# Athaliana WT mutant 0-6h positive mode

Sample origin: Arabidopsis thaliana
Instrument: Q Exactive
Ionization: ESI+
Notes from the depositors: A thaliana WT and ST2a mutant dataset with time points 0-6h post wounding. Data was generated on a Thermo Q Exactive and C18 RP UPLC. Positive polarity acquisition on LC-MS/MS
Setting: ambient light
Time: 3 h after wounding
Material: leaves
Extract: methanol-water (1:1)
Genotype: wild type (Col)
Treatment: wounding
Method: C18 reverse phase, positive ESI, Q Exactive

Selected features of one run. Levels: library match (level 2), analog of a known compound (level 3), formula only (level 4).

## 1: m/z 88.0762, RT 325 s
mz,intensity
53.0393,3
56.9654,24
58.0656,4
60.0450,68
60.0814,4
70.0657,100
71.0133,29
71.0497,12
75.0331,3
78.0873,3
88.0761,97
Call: C4H10NO+; most likely C4H9NO as [M+H]+. No structure assigned.
Structure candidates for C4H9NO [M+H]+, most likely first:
  N-ethylacetamide, CCNC(C)=O, p=0.41
  3-methylazetidin-2-ol, CC1CNC1O, p=0.06
  1-methylazetidin-2-ol, CN1CCC1O, p=0.06
  2-methylazetidin-2-ol, CC1(O)CCN1, p=0.04
  other, p=0.43
Peak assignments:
  88.0761 precursor
  71.0497 C4H7O+
  70.0657 C4H8N+
  60.0450 C2H6NO+
  58.0656 C3H8N+

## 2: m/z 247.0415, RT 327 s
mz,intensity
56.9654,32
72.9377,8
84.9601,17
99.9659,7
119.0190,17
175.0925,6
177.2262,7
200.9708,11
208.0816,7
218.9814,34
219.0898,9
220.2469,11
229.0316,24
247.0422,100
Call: Unassigned.

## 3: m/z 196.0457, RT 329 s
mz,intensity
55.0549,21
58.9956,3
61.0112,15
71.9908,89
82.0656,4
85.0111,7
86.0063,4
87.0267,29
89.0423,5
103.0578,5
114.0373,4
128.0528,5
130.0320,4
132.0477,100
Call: C6H14NO2S2+; most likely C6H13NO2S2 as [M+H]+. No structure assigned.
Peak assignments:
  132.0477 C5H10NOS+
  128.0528 C6H10NS+
  114.0373 C5H8NS+
  103.0578 C5H11S+
  89.0423 C4H9S+
  87.0267 C4H7S+
  85.0111 C4H5S+
  82.0656 C5H8N+
  71.9908 C2H2NS+
  61.0112 C2H5S+
  55.0549 C4H7+

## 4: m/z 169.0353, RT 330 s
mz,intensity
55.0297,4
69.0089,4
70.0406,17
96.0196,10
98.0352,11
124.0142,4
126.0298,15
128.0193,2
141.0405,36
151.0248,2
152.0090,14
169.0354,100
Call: [M+H]+, C5H4N4O3, O=c1[nH]c(=O)c2[nH]c(=O)[nH]c2[nH]1, Uric acid [level 2].
Peak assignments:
  169.0354 precursor
  151.0248 C5H3N4O2+
  141.0405 C4H5N4O2+
  126.0298 C4H4N3O2+
  124.0142 C4H2N3O2+
  98.0352 C3H4N3O+
  96.0196 C3H2N3O+
  69.0089 C2HN2O+
  55.0297 C2H3N2+

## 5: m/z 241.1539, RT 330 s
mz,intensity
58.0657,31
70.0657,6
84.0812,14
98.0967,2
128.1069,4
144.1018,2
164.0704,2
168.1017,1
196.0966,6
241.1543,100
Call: Composition C12H21N2O3+; not identified further. Likely class: Carboxylic acids and derivatives.
Structure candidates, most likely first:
  N,N-dimethyl-prolyl-proline, C[N+]1(C)CCCC1C(=O)N1CCCC1C(=O)O as [M]+, p=0.30
  CN(C)CCC=CC(=O)N1CCCC1C(=O)O as [M+H]+ (in silico), p=0.03
  other, p=0.67
Peak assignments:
  241.1543 precursor
  196.0966 C10H14NO3+
  168.1017 C9H14NO2+
  164.0704 C9H10NO2+
  144.1018 C7H14NO2+
  128.1069 C7H14NO+
  98.0967 C6H12N+
  84.0812 C5H10N+
  70.0657 C4H8N+
  58.0657 C3H8N+

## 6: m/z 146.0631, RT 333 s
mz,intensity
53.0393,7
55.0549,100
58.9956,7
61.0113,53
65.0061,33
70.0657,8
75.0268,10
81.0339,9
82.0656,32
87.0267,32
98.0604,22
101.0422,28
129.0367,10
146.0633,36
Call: Composition C6H12NOS+; not identified further.
Peak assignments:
  146.0633 precursor
  129.0367 C6H9OS+
  101.0422 C5H9S+
  98.0604 C5H8NO+
  87.0267 C4H7S+
  82.0656 C5H8N+
  81.0339 C5H5O+
  75.0268 C3H7S+
  70.0657 C4H8N+
  65.0061 CH5OS+
  61.0113 C2H5S+
  58.9956 C2H3S+
  55.0549 C4H7+
  53.0393 C4H5+

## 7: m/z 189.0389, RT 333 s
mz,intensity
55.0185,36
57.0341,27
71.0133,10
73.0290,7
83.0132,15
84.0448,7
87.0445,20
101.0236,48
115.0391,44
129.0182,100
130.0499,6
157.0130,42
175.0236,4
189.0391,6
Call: Composition C7H9O6+; not identified further.
Peak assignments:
  189.0391 precursor
  175.0236 C6H7O6+
  157.0130 C6H5O5+
  129.0182 C5H5O4+
  115.0391 C5H7O3+
  101.0236 C4H5O3+
  87.0445 C4H7O2+
  83.0132 C4H3O2+
  73.0290 C3H5O2+
  71.0133 C3H3O2+
  57.0341 C3H5O+
  55.0185 C3H3O+

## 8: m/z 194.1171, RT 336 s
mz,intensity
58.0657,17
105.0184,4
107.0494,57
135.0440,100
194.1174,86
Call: Composition C11H16NO2+; not identified further.
Structure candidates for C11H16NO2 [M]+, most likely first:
  (4-carboxyphenyl)methyl-trimethylazanium, C[N+](C)(C)Cc1ccc(C(=O)O)cc1, p=0.13
  C[N+](C)(C)CC(=O)c1ccc(O)cc1 (in silico), p=0.05
  other, p=0.82
Peak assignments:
  194.1174 precursor
  135.0440 C8H7O2+
  107.0494 C7H7O+
  58.0657 C3H8N+
